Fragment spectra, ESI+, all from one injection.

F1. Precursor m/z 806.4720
strong (>30%): 184.073
medium (5-30%): 164.008 [C2H8NNaO4P+] 185.076 665.454 666.458 [C39H66NNaO4P+] 667.467 763.432 806.474 [C45H70NNaO8P+ precursor]
weak (<5%): 120.965 123.040 197.079 643.471 644.475 647.506 764.436
-> Ion formula C45H70NNaO8P+; adduct and structure open. Class: Glycerophospholipids. Confidence 0.92. Eluted at 9.5 min.

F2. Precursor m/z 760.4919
strong (>30%): 184.073 335.258 [C21H35O3+] 619.471 [C41H63O4+] 620.476
medium (5-30%): 93.070 [C7H9+] 121.101 [C9H13+] 131.085 [C10H11+] 185.076 201.164 [C15H21+] 328.263 [C22H34NO+] 336.261 621.480
weak (<5%): 95.086 [C7H11+] 107.086 [C8H11+] 117.070 119.085 [C9H11+] 123.040 135.117 [C10H15+] 137.057 145.102 159.117 [C12H15+] 161.132 [C12H17+]
-> Ion formula C43H71NO8P+; adduct and structure open. Class: Glycerophospholipids. Confidence 0.99. Eluted at 9.6 min.

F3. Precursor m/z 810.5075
strong (>30%): 669.488 [C45H65O4+] 670.491
medium (5-30%): 91.054 [C7H7+] 117.069 [C9H9+] 119.085 [C9H11+] 131.085 [C10H11+] 145.101 [C11H13+] 159.116 [C12H15+] 201.163 [C15H21+] 385.274 [C25H37O3+] 386.277 671.494
weak (<5%): 93.070 [C7H9+] 105.070 [C8H9+] 107.085 121.101 133.101 [C10H13+] 147.116 173.132 328.264 [C22H34NO+] 354.279 359.258
-> [M+H]+ of PE 42:11, C47H72NO8P (rule-based lipid annotation). Eluted at 9.7 min.

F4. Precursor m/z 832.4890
strong (>30%): 164.008 [C2H8NNaO4P+] 184.073 691.470 692.473 789.446 [C45H67NaO8P+ (loss of C2H5N)] 832.489 [C47H72NNaO8P+ precursor]
medium (5-30%): 120.966 385.275 461.205 [C23H35NaO6P+] 669.488 [C45H65O4+] 670.493 693.481 709.481 790.450 [C45H68NaO8P+•] 791.455
weak (<5%): 145.996 185.074 487.221 694.486 710.486
-> Ion formula C47H72NNaO8P+; adduct and structure open. Class: Glycerophospholipids. Confidence 0.94. Eluted at 9.7 min.

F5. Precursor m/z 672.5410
strong (>30%): 264.268 [C18H34N+]
medium (5-30%): 252.268 [C17H34N+] 265.272 282.279 [C18H36NO+] 474.467 [C32H60NO+] 492.477 [C32H62NO2+] 493.481 654.529 [C38H72NO7+ (loss of H2O)]
weak (<5%): 184.073 283.282 462.469 475.471 655.533
-> Head-group and chain ions give hexosylceramide: HexCer 18:1;O2/14:0, C38H73NO8, [M+H]+. Eluted at 9.8 min.

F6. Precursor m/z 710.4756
strong (>30%): 285.242 [C17H33O3+] 569.456 [C37H61O4+] 570.460
medium (5-30%): 95.085 [C7H11+] 184.073 211.205 [C14H27O+] 286.246 328.264 [C22H34NO+] 571.465
weak (<5%): 81.070 93.069 109.101 117.070 119.085 131.084 [C10H11+] 133.099 145.100 159.116 201.164 [C15H21+] 323.144 339.253 [C20H35O4+] 359.258
-> Ion formula C39H69NO8P+; adduct and structure open. Class: Glycerophospholipids. Confidence 0.99. Eluted at 9.8 min.

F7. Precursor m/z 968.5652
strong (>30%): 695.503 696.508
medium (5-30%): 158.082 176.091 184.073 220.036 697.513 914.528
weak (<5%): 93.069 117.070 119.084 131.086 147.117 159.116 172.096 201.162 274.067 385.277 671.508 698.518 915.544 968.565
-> Unassigned. Eluted at 9.8 min.

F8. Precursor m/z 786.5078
strong (>30%): 184.073 645.487 [C43H65O4+] 646.491
medium (5-30%): 185.076 359.258 [C23H35O3+] 361.274 [C23H37O3+] 647.494 784.529
weak (<5%): 91.054 93.070 95.085 105.069 107.085 119.085 [C9H11+] 121.101 131.085 [C10H11+] 133.101 135.116 145.101 201.163 335.258 354.279
-> Ion formula C45H73NO8P+; adduct and structure open. Class: Glycerophospholipids. Confidence 0.97. Eluted at 9.9 min.

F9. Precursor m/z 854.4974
strong (>30%): 184.072 385.273 [C25H37O3+] 669.487 [C45H65O4+] 670.492
medium (5-30%): 117.069 [C9H9+] 119.084 [C9H11+] 131.084 [C10H11+] 133.100 [C10H13+] 145.101 [C11H13+] 201.164 [C15H21+] 386.278 671.496
weak (<5%): 91.054 [C7H7+] 105.069 147.116 [C11H15+] 159.117 161.132 171.116 173.133 185.077 359.258 [C23H35O3+] 398.269
-> Lipid: PS 42:11 (C48H72NO10P, [M+H]+). Eluted at 9.9 min.

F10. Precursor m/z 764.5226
strong (>30%): 184.073 623.502 [C41H67O4+]
medium (5-30%): 81.071 91.054 [C7H7+] 93.069 [C7H9+] 95.085 [C7H11+] 109.101 [C8H13+] 119.086 [C9H11+] 131.085 [C10H11+] 133.102 [C10H13+] 143.086 [C11H11+] 145.101 [C11H13+] 171.116 [C13H15+] 185.076 201.163 [C15H21+] 311.234 [C15H36O4P+] 354.279 [C24H36NO+] 385.274 [C25H37O3+] 386.278 620.491 621.487 [C41H65O4+] 624.508
-> Ion formula C43H75NO8P+; adduct and structure open. Class: Glycerophospholipids. Confidence 0.99. Eluted at 9.9 min.

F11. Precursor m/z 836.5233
strong (>30%): 695.504 [C47H67O4+] 696.507
medium (5-30%): 131.085 [C10H11+] 184.073 354.279 [C24H36NO+] 385.274 [C25H37O3+] 697.510
weak (<5%): 91.054 93.070 105.069 107.085 117.069 119.085 [C9H11+] 129.069 133.101 143.085 145.101 [C11H13+] 159.116 161.132 201.164 386.277 698.513
-> Ion formula C49H75NO8P+; adduct and structure open. Class: Glycerophospholipids. Confidence 0.97. Eluted at 9.9 min.

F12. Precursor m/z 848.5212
strong (>30%): 184.073 665.454 666.457 789.445 [C45H67NaO8P+ (loss of C3H9N)] 848.519 [C48H76NNaO8P+ precursor]
medium (5-30%): 146.981 [C2H5NaO4P+] 185.077 643.473 667.462 790.450 [C45H68NaO8P+•] 791.455
weak (<5%): 86.096 [C5H12N+] 644.476 669.484 705.484 830.576 846.504
-> Ion formula C48H76NNaO8P+; adduct and structure open. Confidence 0.93. Eluted at 9.9 min.

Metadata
Study organism: Homo sapiens
Instrument: maXis
Study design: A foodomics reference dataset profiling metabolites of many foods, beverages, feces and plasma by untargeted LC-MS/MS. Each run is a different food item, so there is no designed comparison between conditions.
Run details: material: anchovies; method: C18 RP-UHPLC, positive polarity, Bruker maXis Impact; extract: ethanol
Dataset: CIAO C18-LC-MS/MS Positive Polarity
